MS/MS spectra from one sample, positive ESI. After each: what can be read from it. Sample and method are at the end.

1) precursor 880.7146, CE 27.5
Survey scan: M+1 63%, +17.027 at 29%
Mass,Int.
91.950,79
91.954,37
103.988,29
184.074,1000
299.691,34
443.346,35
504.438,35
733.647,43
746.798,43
Level 3: PC O-44:4 | C52H98NO7P | [M+H]+. Observed at 1077 s.
Fragment ions: m/z 184.074 C5H15NO4P+

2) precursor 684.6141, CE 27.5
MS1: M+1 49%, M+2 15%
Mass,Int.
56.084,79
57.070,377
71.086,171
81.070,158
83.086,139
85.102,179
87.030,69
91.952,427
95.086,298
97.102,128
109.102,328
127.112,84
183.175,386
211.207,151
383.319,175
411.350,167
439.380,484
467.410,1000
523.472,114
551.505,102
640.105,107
Level 3: TG 38:0 | C41H78O6 | [M+NH4]+. Observed at 1081 s.
Fragment ions: m/z 57.070 C4H9+; m/z 71.086 C5H11+; m/z 81.070 C6H9+; m/z 83.086 C6H11+; m/z 85.102 C6H13+; m/z 95.086 C7H11+; m/z 97.102 C7H13+; m/z 109.102 C8H13+; m/z 127.112 C8H15O+; m/z 183.175 C12H23O+; m/z 211.207 C14H27O+; m/z 383.319 C23H43O4+; m/z 411.350 C25H47O4+; m/z 439.380 C27H51O4+; m/z 467.410 C29H55O4+; m/z 523.472 C33H63O4+; m/z 551.505 C35H67O4+

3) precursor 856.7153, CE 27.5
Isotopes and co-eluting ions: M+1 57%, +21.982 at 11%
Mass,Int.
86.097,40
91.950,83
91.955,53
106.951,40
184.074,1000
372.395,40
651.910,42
[M+H]+ of PC O-42:2, C50H98NO7P (rule-based lipid annotation). Observed at 1093 s.
Fragment ions: m/z 86.097 C5H12N+; m/z 184.074 C5H15NO4P+

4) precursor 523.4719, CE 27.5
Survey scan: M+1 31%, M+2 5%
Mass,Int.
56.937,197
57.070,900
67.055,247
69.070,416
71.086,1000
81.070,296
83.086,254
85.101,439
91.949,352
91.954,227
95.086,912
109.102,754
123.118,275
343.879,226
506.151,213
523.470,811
C33H63O4+; most likely C33H64O5 as [M+H-H2O]+. No structure assigned. Class: Glycerolipids. Observed at 1070 s.
Fragment ions: m/z 57.070 C4H9+; m/z 67.055 C5H7+; m/z 69.070 C5H9+; m/z 71.086 C5H11+; m/z 81.070 C6H9+; m/z 83.086 C6H11+; m/z 85.101 C6H13+; m/z 95.086 C7H11+; m/z 109.102 C8H13+; m/z 123.118 C9H15+; m/z 523.470 C33H63O4+ (precursor)

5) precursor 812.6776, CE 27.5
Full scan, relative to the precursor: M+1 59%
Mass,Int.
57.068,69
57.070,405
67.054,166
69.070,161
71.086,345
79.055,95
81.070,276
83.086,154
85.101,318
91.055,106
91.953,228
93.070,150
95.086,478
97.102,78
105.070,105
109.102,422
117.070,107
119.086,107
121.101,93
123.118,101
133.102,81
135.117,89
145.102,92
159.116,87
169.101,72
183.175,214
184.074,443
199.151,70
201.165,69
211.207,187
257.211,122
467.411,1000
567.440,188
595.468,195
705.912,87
triacylglycerol; TG 48:6; C51H86O6; [M+NH4]+. Sum composition; the individual chains are not resolved. Observed at 1093 s.
Fragment ions: m/z 57.070 C4H9+; m/z 67.054 C5H7+; m/z 69.070 C5H9+; m/z 71.086 C5H11+; m/z 79.055 C6H7+; m/z 81.070 C6H9+; m/z 83.086 C6H11+; m/z 85.101 C6H13+; m/z 91.055 C7H7+; m/z 93.070 C7H9+; m/z 95.086 C7H11+; m/z 97.102 C7H13+; m/z 105.070 C8H9+; m/z 109.102 C8H13+; m/z 117.070 C9H9+; m/z 119.086 C9H11+; m/z 121.101 C9H13+; m/z 123.118 C9H15+; m/z 133.102 C10H13+; m/z 135.117 C10H15+; m/z 145.102 C11H13+; m/z 159.116 C12H15+; m/z 169.101 C13H13+; m/z 183.175 C12H23O+; m/z 201.165 C15H21+; m/z 211.207 C14H27O+; m/z 257.211 C15H29O3+; m/z 467.411 C29H55O4+; m/z 567.440 C37H59O4+

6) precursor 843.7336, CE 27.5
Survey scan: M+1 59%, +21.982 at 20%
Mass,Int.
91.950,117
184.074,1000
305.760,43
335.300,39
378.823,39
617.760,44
sphingomyelin; SM 44:1;O2; C49H99N2O6P; [M+H]+. Observed at 1086 s.
Fragment ions: m/z 184.074 C5H15NO4P+

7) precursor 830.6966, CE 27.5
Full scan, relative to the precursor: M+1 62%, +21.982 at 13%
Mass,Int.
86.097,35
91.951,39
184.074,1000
Lipid: PC O-40:1 (C48H96NO7P, [M+H]+). Sum composition; the individual chains are not resolved. Observed at 1073 s.
Fragment ions: m/z 184.074 C5H15NO4P+

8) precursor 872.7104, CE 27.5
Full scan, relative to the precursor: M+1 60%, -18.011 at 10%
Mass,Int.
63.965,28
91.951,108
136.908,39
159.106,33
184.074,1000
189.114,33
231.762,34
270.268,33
PC 42:1, C50H98NO8P, [M+H]+; phosphatidylcholine by its class-specific fragments. Observed at 1084 s.
Fragment ions: m/z 184.074 C5H15NO4P+

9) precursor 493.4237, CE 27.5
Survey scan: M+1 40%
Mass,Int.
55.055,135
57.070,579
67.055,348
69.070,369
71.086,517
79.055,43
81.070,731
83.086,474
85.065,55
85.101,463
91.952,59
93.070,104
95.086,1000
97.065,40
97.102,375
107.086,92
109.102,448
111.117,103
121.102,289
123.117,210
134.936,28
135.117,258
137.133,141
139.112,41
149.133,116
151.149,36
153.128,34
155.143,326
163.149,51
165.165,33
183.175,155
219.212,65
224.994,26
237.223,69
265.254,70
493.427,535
Ion formula C31H57O4+; adduct and structure open. Class: Glycerolipids. Observed at 1062 s.
Fragment ions: m/z 55.055 C4H7+; m/z 57.070 C4H9+; m/z 67.055 C5H7+; m/z 69.070 C5H9+; m/z 71.086 C5H11+; m/z 79.055 C6H7+; m/z 81.070 C6H9+; m/z 83.086 C6H11+; m/z 85.065 C5H9O+; m/z 85.101 C6H13+; m/z 93.070 C7H9+; m/z 95.086 C7H11+; m/z 97.102 C7H13+; m/z 107.086 C8H11+; m/z 109.102 C8H13+; m/z 111.117 C8H15+; m/z 121.102 C9H13+; m/z 123.117 C9H15+; m/z 135.117 C10H15+; m/z 137.133 C10H17+; m/z 139.112 C9H15O+; m/z 149.133 C11H17+; m/z 155.143 C10H19O+; m/z 163.149 C12H19+; m/z 183.175 C12H23O+; m/z 219.212 C16H27+; m/z 237.223 C16H29O+; m/z 265.254 C18H33O+; m/z 493.427 C31H57O4+ (precursor)

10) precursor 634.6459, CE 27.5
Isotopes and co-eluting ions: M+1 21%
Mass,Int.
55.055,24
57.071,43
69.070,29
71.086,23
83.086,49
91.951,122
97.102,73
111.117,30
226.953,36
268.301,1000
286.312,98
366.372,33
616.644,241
C42H84NO2+; most likely C42H83NO2 as [M+H]+. No structure assigned. Observed at 1059 s.
Fragment ions: m/z 57.071 C4H9+; m/z 83.086 C6H11+; m/z 97.102 C7H13+; m/z 268.301 C18H38N+; m/z 286.312 C18H40NO+; m/z 616.644 C42H82NO+ loss of H2O
Structure candidates for C42H83NO2 [M+H]+, most likely first: 0.30 N-[(2S,3R)-3-hydroxyoctadecan-2-yl]tetracos-15-enamide, CCCCCCCCC=CCCCCCCCCCCCCCC(=O)NC(C)C(O)CCCCCCCCCCCCCCC; 0.70 none of these

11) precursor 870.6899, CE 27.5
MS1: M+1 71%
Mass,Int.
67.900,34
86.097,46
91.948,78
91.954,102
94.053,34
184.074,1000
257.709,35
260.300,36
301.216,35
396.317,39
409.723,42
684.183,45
Lipid: PC 42:2 (C50H96NO8P, [M+H]+). Observed at 1060 s.
Fragment ions: m/z 86.097 C5H12N+; m/z 184.074 C5H15NO4P+

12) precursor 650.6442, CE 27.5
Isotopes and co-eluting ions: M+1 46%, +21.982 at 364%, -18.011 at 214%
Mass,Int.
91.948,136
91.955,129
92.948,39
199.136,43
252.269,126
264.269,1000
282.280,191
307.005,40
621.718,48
Lipid: Cer 18:1;O2/24:0 (C42H83NO3, [M+H]+). Observed at 1079 s.
Fragment ions: m/z 252.269 C17H34N+; m/z 264.269 C18H34N+; m/z 282.280 C18H36NO+

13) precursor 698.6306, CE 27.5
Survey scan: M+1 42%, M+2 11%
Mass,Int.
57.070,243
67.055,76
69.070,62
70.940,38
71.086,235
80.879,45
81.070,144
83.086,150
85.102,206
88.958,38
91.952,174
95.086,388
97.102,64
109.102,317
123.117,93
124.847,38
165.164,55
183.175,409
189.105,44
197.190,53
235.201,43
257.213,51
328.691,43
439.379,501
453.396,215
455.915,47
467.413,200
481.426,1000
triacylglycerol; TG 39:0; C42H80O6; [M+NH4]+. Sum composition; the individual chains are not resolved. Observed at 1090 s.
Fragment ions: m/z 57.070 C4H9+; m/z 67.055 C5H7+; m/z 69.070 C5H9+; m/z 71.086 C5H11+; m/z 81.070 C6H9+; m/z 83.086 C6H11+; m/z 85.102 C6H13+; m/z 95.086 C7H11+; m/z 97.102 C7H13+; m/z 109.102 C8H13+; m/z 123.117 C9H15+; m/z 165.164 C12H21+; m/z 183.175 C12H23O+; m/z 197.190 C13H25O+; m/z 257.213 C15H29O3+; m/z 439.379 C27H51O4+; m/z 453.396 C28H53O4+; m/z 467.413 C29H55O4+; m/z 481.426 C30H57O4+

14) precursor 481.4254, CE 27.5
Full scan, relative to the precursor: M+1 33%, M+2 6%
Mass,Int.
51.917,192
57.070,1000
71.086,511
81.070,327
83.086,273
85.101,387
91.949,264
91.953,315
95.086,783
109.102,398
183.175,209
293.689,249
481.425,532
Tentative composition C30H57O4+. Observed at 1093 s.
Fragment ions: m/z 57.070 C4H9+; m/z 71.086 C5H11+; m/z 81.070 C6H9+; m/z 83.086 C6H11+; m/z 85.101 C6H13+; m/z 95.086 C7H11+; m/z 109.102 C8H13+; m/z 183.175 C12H23O+; m/z 481.425 C30H57O4+ (precursor)

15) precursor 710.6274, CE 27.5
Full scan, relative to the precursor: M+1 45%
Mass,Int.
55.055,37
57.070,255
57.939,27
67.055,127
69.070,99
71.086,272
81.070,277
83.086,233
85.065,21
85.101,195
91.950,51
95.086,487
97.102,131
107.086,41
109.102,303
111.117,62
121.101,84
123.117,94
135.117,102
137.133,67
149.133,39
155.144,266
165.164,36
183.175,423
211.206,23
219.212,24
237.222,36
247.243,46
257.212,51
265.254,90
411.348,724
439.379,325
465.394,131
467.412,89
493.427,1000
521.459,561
Level 3: TG 40:1 | C43H80O6 | [M+NH4]+. Sum composition; the individual chains are not resolved. Observed at 1064 s.
Fragment ions: m/z 57.070 C4H9+; m/z 67.055 C5H7+; m/z 69.070 C5H9+; m/z 71.086 C5H11+; m/z 81.070 C6H9+; m/z 83.086 C6H11+; m/z 85.101 C6H13+; m/z 95.086 C7H11+; m/z 97.102 C7H13+; m/z 107.086 C8H11+; m/z 109.102 C8H13+; m/z 111.117 C8H15+; m/z 121.101 C9H13+; m/z 123.117 C9H15+; m/z 135.117 C10H15+; m/z 137.133 C10H17+; m/z 155.144 C10H19O+; m/z 183.175 C12H23O+; m/z 247.243 C18H31+; m/z 257.212 C15H29O3+; m/z 265.254 C18H33O+; m/z 411.348 C25H47O4+; m/z 439.379 C27H51O4+; m/z 465.394 C29H53O4+; m/z 467.412 C29H55O4+; m/z 493.427 C31H57O4+; m/z 521.459 C33H61O4+

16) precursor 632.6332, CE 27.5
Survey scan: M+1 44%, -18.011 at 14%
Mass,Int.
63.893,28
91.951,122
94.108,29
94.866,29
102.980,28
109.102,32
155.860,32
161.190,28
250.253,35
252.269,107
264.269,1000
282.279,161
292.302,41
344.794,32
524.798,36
Cer 18:1;O2/24:0, C42H83NO3, [M+H-H2O]+; ceramide by its class-specific fragments. Observed at 1073 s.
Fragment ions: m/z 252.269 C17H34N+; m/z 264.269 C18H34N+; m/z 282.279 C18H36NO+; m/z 292.302 C20H38N+

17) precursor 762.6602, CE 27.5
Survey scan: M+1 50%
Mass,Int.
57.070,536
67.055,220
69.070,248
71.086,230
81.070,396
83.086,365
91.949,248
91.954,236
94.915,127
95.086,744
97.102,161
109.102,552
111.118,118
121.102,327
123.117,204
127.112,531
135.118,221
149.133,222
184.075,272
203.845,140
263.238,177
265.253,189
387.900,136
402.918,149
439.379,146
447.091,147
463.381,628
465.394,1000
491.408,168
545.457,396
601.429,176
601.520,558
Level 3: TG 44:3 | C47H84O6 | [M+NH4]+. Observed at 1081 s.
Fragment ions: m/z 57.070 C4H9+; m/z 67.055 C5H7+; m/z 69.070 C5H9+; m/z 71.086 C5H11+; m/z 81.070 C6H9+; m/z 83.086 C6H11+; m/z 95.086 C7H11+; m/z 97.102 C7H13+; m/z 109.102 C8H13+; m/z 111.118 C8H15+; m/z 121.102 C9H13+; m/z 123.117 C9H15+; m/z 127.112 C8H15O+; m/z 135.118 C10H15+; m/z 149.133 C11H17+; m/z 263.238 C18H31O+; m/z 265.253 C18H33O+; m/z 439.379 C27H51O4+; m/z 463.381 C29H51O4+; m/z 465.394 C29H53O4+; m/z 491.408 C31H55O4+; m/z 545.457 C35H61O4+; m/z 601.520 C39H69O4+

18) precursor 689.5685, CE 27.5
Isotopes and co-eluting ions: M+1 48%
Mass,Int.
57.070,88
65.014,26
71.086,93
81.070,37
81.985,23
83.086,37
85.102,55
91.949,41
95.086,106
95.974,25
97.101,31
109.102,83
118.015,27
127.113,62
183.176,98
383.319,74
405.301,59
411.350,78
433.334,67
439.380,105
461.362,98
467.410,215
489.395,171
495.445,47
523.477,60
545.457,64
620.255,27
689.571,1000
C41H78NaO6+; most likely C41H78O6 as [M+Na]+. No structure assigned. Class: Glycerolipids. Observed at 1076 s.
Fragment ions: m/z 57.070 C4H9+; m/z 71.086 C5H11+; m/z 81.070 C6H9+; m/z 83.086 C6H11+; m/z 85.102 C6H13+; m/z 95.086 C7H11+; m/z 97.101 C7H13+; m/z 109.102 C8H13+; m/z 127.113 C8H15O+; m/z 183.176 C12H23O+; m/z 383.319 C23H43O4+; m/z 405.301 C23H42NaO4+; m/z 411.350 C25H47O4+; m/z 433.334 C25H46NaO4+; m/z 461.362 C27H50NaO4+; m/z 489.395 C29H54NaO4+; m/z 495.445 C31H59O4+; m/z 523.477 C33H63O4+; m/z 545.457 C33H62NaO4+; m/z 689.571 C41H78NaO6+ (precursor)

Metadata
Instrument: Thermo Q Exactive Orbitrap
Sample: run type: pooled QC; chromatography: Reversed phase; Thermo Acclaim C30 (150 x 2.1mm,3um); material: Blood (plasma)
Data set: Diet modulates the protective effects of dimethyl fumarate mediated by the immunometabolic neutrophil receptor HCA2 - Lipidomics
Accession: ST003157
